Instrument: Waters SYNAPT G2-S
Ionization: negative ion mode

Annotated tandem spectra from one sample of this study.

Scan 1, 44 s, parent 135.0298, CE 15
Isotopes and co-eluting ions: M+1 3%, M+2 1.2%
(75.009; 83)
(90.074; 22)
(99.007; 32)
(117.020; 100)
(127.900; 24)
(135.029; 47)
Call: The ion is C4H7O5-.

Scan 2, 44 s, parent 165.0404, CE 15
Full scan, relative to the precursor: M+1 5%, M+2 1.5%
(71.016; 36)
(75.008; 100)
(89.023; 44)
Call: The ion is C5H9O6-.

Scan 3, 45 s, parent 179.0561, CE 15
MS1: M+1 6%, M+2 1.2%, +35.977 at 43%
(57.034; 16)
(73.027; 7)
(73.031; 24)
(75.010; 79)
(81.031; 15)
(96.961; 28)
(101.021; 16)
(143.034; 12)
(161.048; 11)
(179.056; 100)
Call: C6H11O6-; most likely C6H12O6 as [M-H]-. No structure assigned.
Possible structures for C6H12O6 [M-H]- (probability): 2,3,4,5-tetrahydroxyhexanoic acid, CC(O)C(O)C(O)C(O)C(=O)O 0.30; 2,3,4,6-tetrahydroxyhexanoic acid, O=C(O)C(O)C(O)C(O)CCO (in silico) 0.05; COC(CO)C(O)C(O)C(=O)O (in silico) 0.04; none of these 0.61
